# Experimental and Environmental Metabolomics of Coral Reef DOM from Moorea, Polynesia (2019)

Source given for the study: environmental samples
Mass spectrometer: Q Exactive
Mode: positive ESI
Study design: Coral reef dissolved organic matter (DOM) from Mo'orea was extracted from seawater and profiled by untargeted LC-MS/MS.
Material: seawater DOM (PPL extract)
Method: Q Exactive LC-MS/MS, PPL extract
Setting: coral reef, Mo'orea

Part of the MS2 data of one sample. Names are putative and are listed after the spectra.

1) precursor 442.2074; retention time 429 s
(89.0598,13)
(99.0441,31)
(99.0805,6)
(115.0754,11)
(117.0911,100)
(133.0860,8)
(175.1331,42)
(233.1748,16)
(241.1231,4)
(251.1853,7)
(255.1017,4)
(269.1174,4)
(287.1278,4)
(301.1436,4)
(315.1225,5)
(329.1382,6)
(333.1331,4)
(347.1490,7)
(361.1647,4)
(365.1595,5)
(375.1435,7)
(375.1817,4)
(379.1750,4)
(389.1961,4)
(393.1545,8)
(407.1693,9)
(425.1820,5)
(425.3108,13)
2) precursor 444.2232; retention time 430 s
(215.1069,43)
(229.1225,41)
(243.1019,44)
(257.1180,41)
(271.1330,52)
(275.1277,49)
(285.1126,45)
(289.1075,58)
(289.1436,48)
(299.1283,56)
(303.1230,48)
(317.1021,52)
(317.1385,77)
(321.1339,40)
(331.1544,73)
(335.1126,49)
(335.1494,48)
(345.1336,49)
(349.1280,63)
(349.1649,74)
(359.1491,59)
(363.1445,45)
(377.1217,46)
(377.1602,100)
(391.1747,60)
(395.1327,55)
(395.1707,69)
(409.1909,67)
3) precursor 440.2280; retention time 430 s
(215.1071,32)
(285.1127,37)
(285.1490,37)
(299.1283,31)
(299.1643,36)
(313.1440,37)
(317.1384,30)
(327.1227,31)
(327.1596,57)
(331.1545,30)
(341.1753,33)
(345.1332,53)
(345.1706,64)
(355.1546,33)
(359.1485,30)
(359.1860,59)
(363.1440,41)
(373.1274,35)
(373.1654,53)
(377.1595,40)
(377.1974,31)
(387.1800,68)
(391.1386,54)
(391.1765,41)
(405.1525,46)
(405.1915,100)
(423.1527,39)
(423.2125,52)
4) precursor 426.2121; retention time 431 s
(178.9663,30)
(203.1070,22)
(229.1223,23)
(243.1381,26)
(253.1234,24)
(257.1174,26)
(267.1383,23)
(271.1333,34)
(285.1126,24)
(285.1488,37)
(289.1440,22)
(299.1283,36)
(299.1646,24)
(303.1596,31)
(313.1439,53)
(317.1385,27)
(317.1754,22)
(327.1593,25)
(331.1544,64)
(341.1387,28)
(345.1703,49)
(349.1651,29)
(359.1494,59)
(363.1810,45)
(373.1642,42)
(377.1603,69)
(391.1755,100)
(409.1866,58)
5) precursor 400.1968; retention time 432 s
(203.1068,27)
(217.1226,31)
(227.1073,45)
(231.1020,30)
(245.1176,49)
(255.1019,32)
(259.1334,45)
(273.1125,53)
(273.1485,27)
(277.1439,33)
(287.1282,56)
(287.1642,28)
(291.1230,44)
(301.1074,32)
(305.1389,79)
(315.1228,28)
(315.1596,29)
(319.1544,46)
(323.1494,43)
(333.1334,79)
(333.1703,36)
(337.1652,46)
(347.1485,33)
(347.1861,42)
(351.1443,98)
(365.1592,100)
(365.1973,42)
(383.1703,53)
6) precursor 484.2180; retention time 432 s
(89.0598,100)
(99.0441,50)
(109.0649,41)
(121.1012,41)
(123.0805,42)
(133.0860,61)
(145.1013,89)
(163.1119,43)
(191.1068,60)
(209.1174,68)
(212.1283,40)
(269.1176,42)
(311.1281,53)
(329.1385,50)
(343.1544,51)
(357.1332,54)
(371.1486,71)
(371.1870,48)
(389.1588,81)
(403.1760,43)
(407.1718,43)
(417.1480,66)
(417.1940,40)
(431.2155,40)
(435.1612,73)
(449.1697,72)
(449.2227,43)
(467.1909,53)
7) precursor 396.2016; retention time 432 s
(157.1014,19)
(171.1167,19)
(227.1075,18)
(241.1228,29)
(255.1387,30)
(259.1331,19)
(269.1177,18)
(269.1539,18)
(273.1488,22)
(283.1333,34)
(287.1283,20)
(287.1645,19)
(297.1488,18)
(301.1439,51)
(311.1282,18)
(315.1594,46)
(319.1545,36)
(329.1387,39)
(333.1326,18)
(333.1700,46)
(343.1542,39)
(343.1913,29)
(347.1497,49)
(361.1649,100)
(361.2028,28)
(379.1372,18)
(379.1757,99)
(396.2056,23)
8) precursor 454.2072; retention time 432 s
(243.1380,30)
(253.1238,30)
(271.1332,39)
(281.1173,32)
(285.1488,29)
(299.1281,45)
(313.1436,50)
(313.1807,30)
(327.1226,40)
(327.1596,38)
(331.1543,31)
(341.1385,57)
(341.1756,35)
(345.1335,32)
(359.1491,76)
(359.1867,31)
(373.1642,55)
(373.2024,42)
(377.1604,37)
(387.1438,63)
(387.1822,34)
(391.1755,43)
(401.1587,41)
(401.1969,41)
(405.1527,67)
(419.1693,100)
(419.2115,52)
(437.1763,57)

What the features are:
1 (442.2074): Ion formula probably C21H32NO9+.
Fragment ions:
  89.0598 C4H9O2+
  99.0441 C5H7O2+
  99.0805 C6H11O+
  115.0754 C6H11O2+
  117.0911 C6H13O2+
  133.0860 C6H13O3+
  175.1331 C9H19O3+
  233.1748 C12H25O4+
  251.1853 C12H27O5+ (loss of C9H5NO4)
  301.1436 C18H21O4+ (loss of C3H11NO5)
  315.1225 C18H19O5+ (loss of C3H13NO4)
  329.1382 C19H21O5+ (loss of C2H11NO4)
  333.1331 C18H21O6+ (loss of C3H11NO3)
  347.1490 C19H23O6+ (loss of C2H9NO3)
  361.1647 C20H25O6+ (loss of CH7NO3)
  365.1595 C19H25O7+ (loss of C2H7NO2)
  375.1435 C20H23O7+ (loss of CH9NO2)
  379.1750 C20H27O7+ (loss of CH5NO2)
  393.1545 C20H25O8+ (loss of CH7NO)
  407.1693 C21H27O8+ (loss of H2O + NH3)
  425.1820 C21H29O9+ (loss of NH3)
2 (444.2232): Likely formula C21H30O9 ([M+NH4]+, ion C21H34NO9+).
Fragment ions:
  215.1069 C14H15O2+
  229.1225 C15H17O2+
  243.1019 C15H15O3+
  299.1283 C18H19O4+ (loss of C3H15NO5)
  317.1385 C18H21O5+ (loss of C3H13NO4)
  331.1544 C19H23O5+ (loss of C2H11NO4)
  335.1494 C18H23O6+ (loss of C3H11NO3)
  345.1336 C19H21O6+ (loss of C2H13NO3)
  349.1280 C18H21O7+ (loss of C3H13NO2)
  349.1649 C19H25O6+ (loss of C2H9NO3)
  359.1491 C20H23O6+ (loss of CH11NO3)
  363.1445 C19H23O7+ (loss of C2H11NO2)
  377.1602 C20H25O7+ (loss of CH9NO2)
  391.1747 C21H27O7+ (loss of 2 H2O + NH3)
  395.1707 C20H27O8+ (loss of CH7NO)
3 (440.2280): Likely formula C22H30O8 ([M+NH4]+, ion C22H34NO8+).
Fragment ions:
  215.1071 C14H15O2+
  299.1643 C19H23O3+ (loss of C3H11NO5)
  313.1440 C19H21O4+ (loss of C3H13NO4)
  327.1227 C19H19O5+ (loss of C3H15NO3)
  327.1596 C20H23O4+ (loss of C2H11NO4)
  331.1545 C19H23O5+ (loss of C3H11NO3)
  341.1753 C21H25O4+ (loss of CH9NO4)
  345.1332 C19H21O6+ (loss of C3H13NO2)
  345.1706 C20H25O5+ (loss of C2H9NO3)
  355.1546 C21H23O5+ (loss of CH11NO3)
  359.1485 C20H23O6+ (loss of C2H11NO2)
  359.1860 C21H27O5+ (loss of CH7NO3)
  363.1440 C19H23O7+ (loss of C3H11NO)
  373.1654 C21H25O6+ (loss of CH9NO2)
  377.1595 C20H25O7+ (loss of C2H9NO)
  377.1974 C21H29O6+ (loss of CH5NO2)
  387.1800 C22H27O6+ (loss of 2 H2O + NH3)
  391.1765 C21H27O7+ (loss of CH7NO)
  405.1915 C22H29O7+ (loss of H2O + NH3)
4 (426.2121): Likely formula C21H28O8 ([M+NH4]+, ion C21H32NO8+).
Fragment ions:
  203.1070 C13H15O2+
  229.1223 C15H17O2+ (loss of C6H15NO6)
  243.1381 C16H19O2+ (loss of C5H13NO6)
  267.1383 C18H19O2+ (loss of C3H13NO6)
  285.1488 C18H21O3+ (loss of C3H11NO5)
  289.1440 C17H21O4+ (loss of C4H11NO4)
  299.1283 C18H19O4+ (loss of C3H13NO4)
  299.1646 C19H23O3+ (loss of C2H9NO5)
  303.1596 C18H23O4+ (loss of C3H9NO4)
  313.1439 C19H21O4+ (loss of C2H11NO4)
  317.1385 C18H21O5+ (loss of C3H11NO3)
  317.1754 C19H25O4+ (loss of C2H7NO4)
  327.1593 C20H23O4+ (loss of CH9NO4)
  331.1544 C19H23O5+ (loss of C2H9NO3)
  341.1387 C20H21O5+ (loss of CH11NO3)
  345.1703 C20H25O5+ (loss of CH7NO3)
  349.1651 C19H25O6+ (loss of C2H7NO2)
  359.1494 C20H23O6+ (loss of CH9NO2)
  363.1810 C20H27O6+ (loss of CH5NO2)
  373.1642 C21H25O6+ (loss of 2 H2O + NH3)
  377.1603 C20H25O7+ (loss of CH7NO)
  391.1755 C21H27O7+ (loss of H2O + NH3)
  409.1866 C21H29O8+ (loss of NH3)
5 (400.1968): Likely formula C19H26O8 ([M+NH4]+, ion C19H30NO8+).
Fragment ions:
  203.1068 C13H15O2+ (loss of C6H15NO6)
  217.1226 C14H17O2+ (loss of C5H13NO6)
  255.1019 C16H15O3+ (loss of C3H15NO5)
  259.1334 C16H19O3+ (loss of C3H11NO5)
  273.1125 C16H17O4+ (loss of C3H13NO4)
  273.1485 C17H21O3+ (loss of C2H9NO5)
  277.1439 C16H21O4+ (loss of C3H9NO4)
  287.1282 C17H19O4+ (loss of C2H11NO4)
  287.1642 C18H23O3+ (loss of CH7NO5)
  291.1230 C16H19O5+ (loss of C3H11NO3)
  301.1074 C17H17O5+ (loss of C2H13NO3)
  305.1389 C17H21O5+ (loss of C2H9NO3)
  315.1228 C18H19O5+ (loss of CH11NO3)
  319.1544 C18H23O5+ (loss of CH7NO3)
  323.1494 C17H23O6+ (loss of C2H7NO2)
  333.1334 C18H21O6+ (loss of CH9NO2)
  337.1652 C18H25O6+ (loss of CH5NO2)
  347.1485 C19H23O6+ (loss of 2 H2O + NH3)
  351.1443 C18H23O7+ (loss of CH7NO)
  365.1592 C19H25O7+ (loss of H2O + NH3)
  383.1703 C19H27O8+ (loss of NH3)
6 (484.2180): The ion is C23H34NO10+.
Fragment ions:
  89.0598 C4H9O2+
  99.0441 C5H7O2+
  109.0649 C7H9O+
  121.1012 C9H13+
  123.0805 C8H11O+
  133.0860 C6H13O3+
  145.1013 C11H13+
  163.1119 C11H15O+
  191.1068 C12H15O2+
  209.1174 C12H17O3+
  212.1283 C11H18NO3+
  343.1544 C20H23O5+ (loss of C3H11NO5)
  357.1332 C20H21O6+ (loss of C3H13NO4)
  371.1486 C21H23O6+ (loss of C2H11NO4)
  371.1870 C22H27O5+ (loss of CH7NO5)
  389.1588 C21H25O7+ (loss of C2H9NO3)
  403.1760 C22H27O7+ (loss of CH7NO3)
  407.1718 C21H27O8+ (loss of C2H7NO2)
  431.2155 C20H33NO9+•
  467.1909 C23H31O10+ (loss of NH3)
7 (396.2016): Likely formula C20H26O7 ([M+NH4]+, ion C20H30NO7+).
Fragment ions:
  157.1014 C12H13+
  171.1167 C13H15+
  255.1387 C17H19O2+ (loss of C3H11NO5)
  259.1331 C16H19O3+ (loss of C4H11NO4)
  269.1177 C17H17O3+ (loss of C3H13NO4)
  269.1539 C18H21O2+ (loss of C2H9NO5)
  273.1488 C17H21O3+ (loss of C3H9NO4)
  283.1333 C18H19O3+ (loss of C2H11NO4)
  287.1283 C17H19O4+ (loss of C3H11NO3)
  287.1645 C18H23O3+ (loss of C2H7NO4)
  297.1488 C19H21O3+ (loss of CH9NO4)
  301.1439 C18H21O4+ (loss of C2H9NO3)
  311.1282 C19H19O4+ (loss of CH11NO3)
  315.1594 C19H23O4+ (loss of CH7NO3)
  319.1545 C18H23O5+ (loss of C2H7NO2)
  329.1387 C19H21O5+ (loss of CH9NO2)
  333.1326 C18H21O6+ (loss of C2H9NO)
  333.1700 C19H25O5+ (loss of CH5NO2)
  343.1542 C20H23O5+ (loss of 2 H2O + NH3)
  347.1497 C19H23O6+ (loss of CH7NO)
  361.1649 C20H25O6+ (loss of H2O + NH3)
  379.1757 C20H27O7+ (loss of NH3)
  396.2056 C20H30NO7+ (precursor)
8 (454.2072): Likely formula C22H28O9 ([M+NH4]+, ion C22H32NO9+).
Fragment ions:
  243.1380 C16H19O2+
  271.1332 C17H19O3+ (loss of C5H13NO6)
  285.1488 C18H21O3+ (loss of C4H11NO6)
  313.1436 C19H21O4+ (loss of C3H11NO5)
  313.1807 C20H25O3+ (loss of C2H7NO6)
  327.1226 C19H19O5+ (loss of C3H13NO4)
  327.1596 C20H23O4+ (loss of C2H9NO5)
  331.1543 C19H23O5+ (loss of C3H9NO4)
  341.1385 C20H21O5+ (loss of C2H11NO4)
  341.1756 C21H25O4+ (loss of CH7NO5)
  345.1335 C19H21O6+ (loss of C3H11NO3)
  359.1491 C20H23O6+ (loss of C2H9NO3)
  359.1867 C21H27O5+ (loss of CH5NO4)
  373.1642 C21H25O6+ (loss of CH7NO3)
  377.1604 C20H25O7+ (loss of C2H7NO2)
  387.1438 C21H23O7+ (loss of CH9NO2)
  391.1755 C21H27O7+ (loss of CH5NO2)
  401.1587 C22H25O7+ (loss of 2 H2O + NH3)
  419.1693 C22H27O8+ (loss of H2O + NH3)
